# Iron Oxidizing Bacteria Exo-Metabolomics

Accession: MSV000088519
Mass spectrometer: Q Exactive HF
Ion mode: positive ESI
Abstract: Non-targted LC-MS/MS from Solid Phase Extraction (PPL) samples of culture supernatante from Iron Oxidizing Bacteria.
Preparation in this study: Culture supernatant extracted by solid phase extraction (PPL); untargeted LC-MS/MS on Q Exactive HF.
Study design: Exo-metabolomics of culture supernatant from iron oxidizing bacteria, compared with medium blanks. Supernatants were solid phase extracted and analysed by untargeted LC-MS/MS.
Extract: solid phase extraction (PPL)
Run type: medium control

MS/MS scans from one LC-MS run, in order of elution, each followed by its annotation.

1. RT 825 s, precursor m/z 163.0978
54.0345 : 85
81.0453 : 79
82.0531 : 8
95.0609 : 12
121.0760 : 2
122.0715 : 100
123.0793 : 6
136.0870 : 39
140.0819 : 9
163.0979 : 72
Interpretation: The ion is C8H11N4+. Confidence 1.00.
Fragment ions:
- 54.0345: C3H4N+
- 81.0453: C4H5N2+ (C4H6N2 lost)
- 95.0609: C5H7N2+ (C3H4N2 lost)
- 122.0715: C6H8N3+ (C2H3N lost)
- 136.0870: C7H10N3+ (HCN lost)
- 163.0979: precursor

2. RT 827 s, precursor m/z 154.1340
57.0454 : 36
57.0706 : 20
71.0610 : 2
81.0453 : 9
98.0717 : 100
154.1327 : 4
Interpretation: Ion C8H16N3+, likely [M+H]+ of C8H15N3; structure open. Confidence 0.95.
Fragment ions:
- 57.0454: C2H5N2+ (C6H11N lost)
- 57.0706: C4H9+ (C4H7N3 lost)
- 81.0453: C4H5N2+ (C4H11N lost)
- 98.0717: C4H8N3+ (C4H8 lost)
- 154.1327: precursor

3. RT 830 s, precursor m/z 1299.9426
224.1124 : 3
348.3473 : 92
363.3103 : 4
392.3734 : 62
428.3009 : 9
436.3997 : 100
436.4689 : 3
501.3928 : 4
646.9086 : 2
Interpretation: No confident match or formula.

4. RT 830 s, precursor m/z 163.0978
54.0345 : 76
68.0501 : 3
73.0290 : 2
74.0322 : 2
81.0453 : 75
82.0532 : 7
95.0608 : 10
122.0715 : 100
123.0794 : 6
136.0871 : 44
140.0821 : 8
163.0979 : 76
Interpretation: The ion is C8H11N4+. Confidence 1.00.
Fragment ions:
- 54.0345: C3H4N+
- 81.0453: C4H5N2+ (C4H6N2 lost)
- 95.0608: C5H7N2+ (C3H4N2 lost)
- 122.0715: C6H8N3+ (C2H3N lost)
- 136.0871: C7H10N3+ (HCN lost)
- 163.0979: precursor

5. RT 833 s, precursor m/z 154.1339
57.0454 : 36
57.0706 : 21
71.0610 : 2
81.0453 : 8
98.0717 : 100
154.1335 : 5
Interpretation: Ion C8H16N3+, likely [M+H]+ of C8H15N3; structure open. Confidence 0.95.
Fragment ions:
- 57.0454: C2H5N2+ (C6H11N lost)
- 57.0706: C4H9+ (C4H7N3 lost)
- 81.0453: C4H5N2+ (C4H11N lost)
- 98.0717: C4H8N3+ (C4H8 lost)
- 154.1335: precursor

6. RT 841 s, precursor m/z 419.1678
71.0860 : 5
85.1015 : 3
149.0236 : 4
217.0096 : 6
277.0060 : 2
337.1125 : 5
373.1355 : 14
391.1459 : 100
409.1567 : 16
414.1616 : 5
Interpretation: No annotation.

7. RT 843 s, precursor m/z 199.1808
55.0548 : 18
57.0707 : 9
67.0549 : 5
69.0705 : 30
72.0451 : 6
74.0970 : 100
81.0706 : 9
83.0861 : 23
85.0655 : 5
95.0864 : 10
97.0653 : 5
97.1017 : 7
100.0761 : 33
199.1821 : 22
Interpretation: The ion is C11H23N2O+. Likely class: Organic carbonic acids and derivatives. May be an in-source fragment. Confidence 0.97.
Fragment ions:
- 55.0548: C4H7+
- 57.0707: C4H9+
- 67.0549: C5H7+
- 69.0705: C5H9+
- 72.0451: C3H6NO+
- 74.0970: C4H12N+
- 81.0706: C6H9+
- 83.0861: C6H11+
- 85.0655: C5H9O+
- 95.0864: C7H11+
- 97.0653: C6H9O+
- 97.1017: C7H13+
- 100.0761: C5H10NO+ (C6H13N lost)
- 199.1821: precursor

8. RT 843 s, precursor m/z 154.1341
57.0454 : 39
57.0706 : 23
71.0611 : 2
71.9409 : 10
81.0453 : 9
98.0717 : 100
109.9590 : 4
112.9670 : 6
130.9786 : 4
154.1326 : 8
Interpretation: Ion C8H16N3+, likely [M+H]+ of C8H15N3; structure open. Confidence 0.93.
Fragment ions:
- 57.0454: C2H5N2+ (C6H11N lost)
- 57.0706: C4H9+ (C4H7N3 lost)
- 81.0453: C4H5N2+ (C4H11N lost)
- 98.0717: C4H8N3+ (C4H8 lost)
- 154.1326: precursor

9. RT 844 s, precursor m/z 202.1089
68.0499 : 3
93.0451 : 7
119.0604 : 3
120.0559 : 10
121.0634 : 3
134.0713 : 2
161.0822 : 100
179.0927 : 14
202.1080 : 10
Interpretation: The ion is C10H12N5+. Confidence 0.99.
Fragment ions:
- 93.0451: C5H5N2+
- 120.0559: C6H6N3+ (C4H6N2 lost)
- 161.0822: C8H9N4+ (C2H3N lost)
- 202.1080: precursor

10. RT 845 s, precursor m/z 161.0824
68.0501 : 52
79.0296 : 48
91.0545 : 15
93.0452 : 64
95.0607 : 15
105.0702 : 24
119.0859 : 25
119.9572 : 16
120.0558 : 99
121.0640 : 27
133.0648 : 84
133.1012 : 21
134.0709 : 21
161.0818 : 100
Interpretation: The ion is C8H9N4+. Confidence 1.00.
Fragment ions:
- 68.0501: C4H6N+ (C4H3N3 lost)
- 79.0296: C4H3N2+ (C4H6N2 lost)
- 93.0452: C5H5N2+ (C3H4N2 lost)
- 95.0607: C5H7N2+ (C3H2N2 lost)
- 120.0558: C6H6N3+ (C2H3N lost)
- 121.0640: C6H7N3+•
- 133.0648: C7H7N3+•
- 161.0818: precursor

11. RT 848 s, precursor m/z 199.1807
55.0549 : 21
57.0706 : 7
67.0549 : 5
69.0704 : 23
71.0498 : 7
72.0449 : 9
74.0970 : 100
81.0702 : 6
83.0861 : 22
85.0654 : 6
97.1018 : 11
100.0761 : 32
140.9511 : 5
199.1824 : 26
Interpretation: The ion is C11H23N2O+. May be an in-source fragment. Confidence 1.00.
Fragment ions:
- 55.0549: C4H7+
- 57.0706: C4H9+
- 67.0549: C5H7+
- 69.0704: C5H9+
- 71.0498: C4H7O+
- 72.0449: C3H6NO+
- 74.0970: C4H12N+
- 81.0702: C6H9+
- 83.0861: C6H11+
- 85.0654: C5H9O+
- 97.1018: C7H13+
- 100.0761: C5H10NO+ (C6H13N lost)
- 199.1824: precursor

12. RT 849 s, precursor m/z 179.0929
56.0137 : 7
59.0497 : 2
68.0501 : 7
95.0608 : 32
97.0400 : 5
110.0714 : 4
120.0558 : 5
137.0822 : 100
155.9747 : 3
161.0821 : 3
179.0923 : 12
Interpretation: The ion is C8H11N4O+. Confidence 1.00.
Fragment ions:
- 56.0137: C2H2NO+
- 68.0501: C4H6N+
- 95.0608: C5H7N2+ (C3H4N2O lost)
- 97.0400: C4H5N2O+ (C4H6N2 lost)
- 120.0558: C6H6N3+ (C2H5NO lost)
- 137.0822: C6H9N4+ (C2H2O lost)
- 179.0923: precursor

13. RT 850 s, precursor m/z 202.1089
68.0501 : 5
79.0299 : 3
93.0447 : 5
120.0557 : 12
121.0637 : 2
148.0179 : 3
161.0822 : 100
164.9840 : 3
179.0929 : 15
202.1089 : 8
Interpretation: The ion is C10H12N5+. Confidence 0.99.
Fragment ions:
- 68.0501: C4H6N+
- 93.0447: C5H5N2+
- 120.0557: C6H6N3+ (C4H6N2 lost)
- 161.0822: C8H9N4+ (C2H3N lost)
- 202.1089: precursor

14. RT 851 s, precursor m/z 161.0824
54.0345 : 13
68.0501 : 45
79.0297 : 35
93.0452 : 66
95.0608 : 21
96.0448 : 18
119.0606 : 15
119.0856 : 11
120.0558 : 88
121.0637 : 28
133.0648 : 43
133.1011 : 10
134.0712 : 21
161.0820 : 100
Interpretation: The ion is C8H9N4+. Confidence 1.00.
Fragment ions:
- 54.0345: C3H4N+
- 68.0501: C4H6N+ (C4H3N3 lost)
- 79.0297: C4H3N2+ (C4H6N2 lost)
- 93.0452: C5H5N2+ (C3H4N2 lost)
- 95.0608: C5H7N2+ (C3H2N2 lost)
- 119.0606: C7H7N2+ (CH2N2 lost)
- 120.0558: C6H6N3+ (C2H3N lost)
- 121.0637: C6H7N3+•
- 133.0648: C7H7N3+•
- 134.0712: C7H8N3+ (HCN lost)
- 161.0820: precursor

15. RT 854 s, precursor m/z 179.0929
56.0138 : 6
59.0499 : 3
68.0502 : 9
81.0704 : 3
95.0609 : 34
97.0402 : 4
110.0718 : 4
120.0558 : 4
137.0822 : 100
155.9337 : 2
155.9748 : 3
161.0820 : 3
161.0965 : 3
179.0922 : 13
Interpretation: The ion is C8H11N4O+. Confidence 1.00.
Fragment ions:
- 56.0138: C2H2NO+
- 68.0502: C4H6N+
- 95.0609: C5H7N2+ (C3H4N2O lost)
- 97.0402: C4H5N2O+ (C4H6N2 lost)
- 120.0558: C6H6N3+ (C2H5NO lost)
- 137.0822: C6H9N4+ (C2H2O lost)
- 179.0922: precursor

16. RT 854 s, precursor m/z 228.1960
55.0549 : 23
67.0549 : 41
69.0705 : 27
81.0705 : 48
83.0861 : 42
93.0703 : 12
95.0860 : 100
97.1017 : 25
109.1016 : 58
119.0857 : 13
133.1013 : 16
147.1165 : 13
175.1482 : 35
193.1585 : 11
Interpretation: The ion is C13H26NO2+. Confidence 1.00.
Fragment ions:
- 55.0549: C4H7+
- 67.0549: C5H7+
- 69.0705: C5H9+
- 81.0705: C6H9+
- 83.0861: C6H11+
- 93.0703: C7H9+
- 95.0860: C7H11+
- 97.1017: C7H13+
- 109.1016: C8H13+
- 119.0857: C9H11+
- 133.1013: C10H13+ (C3H13NO2 lost)
- 147.1165: C11H15+ (C2H11NO2 lost)
- 175.1482: C13H19+ (2 H2O + NH3 lost)
- 193.1585: C13H21O+ (H2O + NH3 lost)

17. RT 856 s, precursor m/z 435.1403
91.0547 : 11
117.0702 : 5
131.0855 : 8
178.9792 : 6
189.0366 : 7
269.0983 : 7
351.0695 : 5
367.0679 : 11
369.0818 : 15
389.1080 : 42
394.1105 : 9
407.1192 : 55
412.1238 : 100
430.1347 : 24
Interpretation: Unknown.

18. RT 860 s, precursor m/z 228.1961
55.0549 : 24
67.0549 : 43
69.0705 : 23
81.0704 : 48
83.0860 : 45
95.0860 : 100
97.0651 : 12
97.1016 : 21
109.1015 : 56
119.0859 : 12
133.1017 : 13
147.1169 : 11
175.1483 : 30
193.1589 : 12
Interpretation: The ion is C13H26NO2+. Confidence 1.00.
Fragment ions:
- 55.0549: C4H7+
- 67.0549: C5H7+
- 69.0705: C5H9+
- 81.0704: C6H9+
- 83.0860: C6H11+
- 95.0860: C7H11+
- 97.0651: C6H9O+
- 97.1016: C7H13+
- 109.1015: C8H13+
- 119.0859: C9H11+
- 133.1017: C10H13+ (C3H13NO2 lost)
- 147.1169: C11H15+ (C2H11NO2 lost)
- 175.1483: C13H19+ (2 H2O + NH3 lost)
- 193.1589: C13H21O+ (H2O + NH3 lost)

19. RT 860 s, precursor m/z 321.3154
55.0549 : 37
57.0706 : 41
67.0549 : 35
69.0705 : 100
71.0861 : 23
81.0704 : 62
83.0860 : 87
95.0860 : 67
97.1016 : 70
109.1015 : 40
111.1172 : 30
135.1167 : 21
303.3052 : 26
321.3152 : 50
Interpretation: The ion is C22H41O+. Confidence 1.00.
Fragment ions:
- 55.0549: C4H7+
- 57.0706: C4H9+
- 67.0549: C5H7+
- 69.0705: C5H9+
- 71.0861: C5H11+
- 81.0704: C6H9+
- 83.0860: C6H11+
- 95.0860: C7H11+
- 97.1016: C7H13+
- 109.1015: C8H13+
- 111.1172: C8H15+
- 135.1167: C10H15+
- 303.3052: C22H39+ (H2O lost)
- 321.3152: precursor

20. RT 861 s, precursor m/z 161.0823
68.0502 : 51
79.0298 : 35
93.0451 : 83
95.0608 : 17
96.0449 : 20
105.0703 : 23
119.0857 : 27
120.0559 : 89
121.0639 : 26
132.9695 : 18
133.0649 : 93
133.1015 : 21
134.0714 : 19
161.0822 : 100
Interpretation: The ion is C8H9N4+. Confidence 1.00.
Fragment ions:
- 68.0502: C4H6N+ (C4H3N3 lost)
- 79.0298: C4H3N2+ (C4H6N2 lost)
- 93.0451: C5H5N2+ (C3H4N2 lost)
- 95.0608: C5H7N2+ (C3H2N2 lost)
- 120.0559: C6H6N3+ (C2H3N lost)
- 121.0639: C6H7N3+•
- 133.0649: C7H7N3+•
- 134.0714: C7H8N3+ (HCN lost)
- 161.0822: precursor

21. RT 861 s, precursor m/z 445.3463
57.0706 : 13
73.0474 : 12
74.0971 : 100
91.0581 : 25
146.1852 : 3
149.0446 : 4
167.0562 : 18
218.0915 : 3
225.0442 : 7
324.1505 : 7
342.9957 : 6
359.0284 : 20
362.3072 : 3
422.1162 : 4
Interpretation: Unknown.

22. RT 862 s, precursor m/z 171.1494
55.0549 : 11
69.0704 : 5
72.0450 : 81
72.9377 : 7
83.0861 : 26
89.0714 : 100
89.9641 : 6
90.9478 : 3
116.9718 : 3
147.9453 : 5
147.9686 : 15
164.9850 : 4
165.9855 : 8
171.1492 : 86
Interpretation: Ion C9H19N2O+, likely [M+H]+ of C9H18N2O; structure open. Confidence 0.96.
Fragment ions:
- 55.0549: C4H7+
- 69.0704: C5H9+
- 72.0450: C3H6NO+ (C6H13N lost)
- 83.0861: C6H11+ (C3H8N2O lost)
- 89.0714: C3H9N2O+ (C6H10 lost)
- 171.1492: precursor
Possible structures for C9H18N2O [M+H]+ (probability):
- 3-Cyclohexyl-1,1-dimethylurea, CN(C)C(=O)NC1CCCCC1: 0.48
- something else: 0.52

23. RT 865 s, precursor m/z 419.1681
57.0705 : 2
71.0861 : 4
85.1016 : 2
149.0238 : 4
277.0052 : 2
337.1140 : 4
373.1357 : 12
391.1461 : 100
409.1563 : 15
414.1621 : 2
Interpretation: Unassigned.

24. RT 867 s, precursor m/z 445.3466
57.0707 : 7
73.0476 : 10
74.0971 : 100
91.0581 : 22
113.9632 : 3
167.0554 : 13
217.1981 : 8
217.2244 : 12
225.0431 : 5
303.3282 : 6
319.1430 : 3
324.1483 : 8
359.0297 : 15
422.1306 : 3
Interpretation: No annotation.

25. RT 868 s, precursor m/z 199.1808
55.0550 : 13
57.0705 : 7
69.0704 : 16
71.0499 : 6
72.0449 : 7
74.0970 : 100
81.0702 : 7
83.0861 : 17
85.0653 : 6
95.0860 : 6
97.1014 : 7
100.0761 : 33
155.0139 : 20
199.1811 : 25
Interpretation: Ion C11H23N2O+, likely [M+H]+ of C11H22N2O; structure open. Likely class: Organic carbonic acids and derivatives. Confidence 0.91.
Fragment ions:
- 55.0550: C4H7+
- 57.0705: C4H9+
- 69.0704: C5H9+
- 71.0499: C4H7O+
- 72.0449: C3H6NO+
- 74.0970: C4H12N+
- 81.0702: C6H9+
- 83.0861: C6H11+
- 85.0653: C5H9O+
- 95.0860: C7H11+
- 97.1014: C7H13+
- 100.0761: C5H10NO+ (C6H13N lost)
- 199.1811: precursor
Possible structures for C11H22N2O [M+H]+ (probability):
- 3-cyclohexyl-1,1-diethylurea, CCN(CC)C(=O)NC1CCCCC1: 0.20
- something else: 0.80

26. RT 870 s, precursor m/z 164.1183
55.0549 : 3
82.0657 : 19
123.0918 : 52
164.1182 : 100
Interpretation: The ion is C9H14N3+. Confidence 1.00.
Fragment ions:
- 55.0549: C4H7+
- 82.0657: C5H8N+ (C4H6N2 lost)
- 123.0918: C7H11N2+ (C2H3N lost)
- 164.1182: precursor

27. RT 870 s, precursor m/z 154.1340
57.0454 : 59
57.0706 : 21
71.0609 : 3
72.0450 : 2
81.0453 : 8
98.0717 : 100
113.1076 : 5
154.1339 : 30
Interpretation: Ion C8H16N3+, likely [M+H]+ of C8H15N3; structure open. Confidence 0.95.
Fragment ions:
- 57.0454: C2H5N2+ (C6H11N lost)
- 57.0706: C4H9+ (C4H7N3 lost)
- 81.0453: C4H5N2+ (C4H11N lost)
- 98.0717: C4H8N3+ (C4H8 lost)
- 113.1076: C6H13N2+ (C2H3N lost)
- 154.1339: precursor

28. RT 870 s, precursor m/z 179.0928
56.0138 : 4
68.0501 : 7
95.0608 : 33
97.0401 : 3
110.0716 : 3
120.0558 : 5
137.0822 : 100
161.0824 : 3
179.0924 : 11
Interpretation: The ion is C8H11N4O+. Confidence 1.00.
Fragment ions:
- 56.0138: C2H2NO+
- 68.0501: C4H6N+
- 95.0608: C5H7N2+ (C3H4N2O lost)
- 120.0558: C6H6N3+ (C2H5NO lost)
- 137.0822: C6H9N4+ (C2H2O lost)
- 179.0924: precursor

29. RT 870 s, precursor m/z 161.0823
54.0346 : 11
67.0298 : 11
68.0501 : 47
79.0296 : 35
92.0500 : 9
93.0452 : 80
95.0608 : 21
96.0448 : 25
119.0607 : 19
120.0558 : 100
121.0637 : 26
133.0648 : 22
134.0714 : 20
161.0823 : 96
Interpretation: The ion is C8H9N4+. Confidence 1.00.
Fragment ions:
- 54.0346: C3H4N+
- 67.0298: C3H3N2+ (C5H6N2 lost)
- 68.0501: C4H6N+ (C4H3N3 lost)
- 79.0296: C4H3N2+ (C4H6N2 lost)
- 92.0500: C6H6N+ (C2H3N3 lost)
- 93.0452: C5H5N2+ (C3H4N2 lost)
- 95.0608: C5H7N2+ (C3H2N2 lost)
- 119.0607: C7H7N2+ (CH2N2 lost)
- 120.0558: C6H6N3+ (C2H3N lost)
- 121.0637: C6H7N3+•
- 133.0648: C7H7N3+•
- 134.0714: C7H8N3+ (HCN lost)
- 161.0823: precursor

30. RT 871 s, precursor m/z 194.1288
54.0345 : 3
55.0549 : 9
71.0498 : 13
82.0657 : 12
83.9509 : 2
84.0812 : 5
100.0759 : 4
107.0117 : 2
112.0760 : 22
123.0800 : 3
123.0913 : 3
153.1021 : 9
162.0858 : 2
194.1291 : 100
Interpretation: The ion is C10H16N3O+. Confidence 0.99.
Fragment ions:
- 54.0345: C3H4N+
- 55.0549: C4H7+
- 71.0498: C4H7O+
- 82.0657: C5H8N+
- 84.0812: C5H10N+
- 100.0759: C5H10NO+ (C5H6N2 lost)
- 112.0760: C6H10NO+ (C4H6N2 lost)
- 123.0913: C7H11N2+ (C3H5NO lost)
- 153.1021: C8H13N2O+ (C2H3N lost)
- 194.1291: precursor

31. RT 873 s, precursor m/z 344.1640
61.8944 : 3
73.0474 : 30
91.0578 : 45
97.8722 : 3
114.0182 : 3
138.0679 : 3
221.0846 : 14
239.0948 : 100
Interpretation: No annotation.

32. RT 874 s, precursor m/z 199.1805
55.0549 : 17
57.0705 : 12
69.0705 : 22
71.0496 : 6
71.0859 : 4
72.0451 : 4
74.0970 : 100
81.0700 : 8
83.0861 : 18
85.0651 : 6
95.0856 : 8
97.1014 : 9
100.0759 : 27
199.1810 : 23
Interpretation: The ion is C11H23N2O+. May be an in-source fragment. Confidence 1.00.
Fragment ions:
- 55.0549: C4H7+
- 57.0705: C4H9+
- 69.0705: C5H9+
- 71.0496: C4H7O+
- 72.0451: C3H6NO+
- 74.0970: C4H12N+
- 81.0700: C6H9+
- 83.0861: C6H11+
- 85.0651: C5H9O+
- 95.0856: C7H11+
- 97.1014: C7H13+
- 100.0759: C5H10NO+ (C6H13N lost)
- 199.1810: precursor

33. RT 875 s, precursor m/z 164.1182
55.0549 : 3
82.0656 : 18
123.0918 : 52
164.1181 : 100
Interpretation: The ion is C9H14N3+. Confidence 1.00.
Fragment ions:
- 55.0549: C4H7+
- 82.0656: C5H8N+ (C4H6N2 lost)
- 123.0918: C7H11N2+ (C2H3N lost)
- 164.1181: precursor
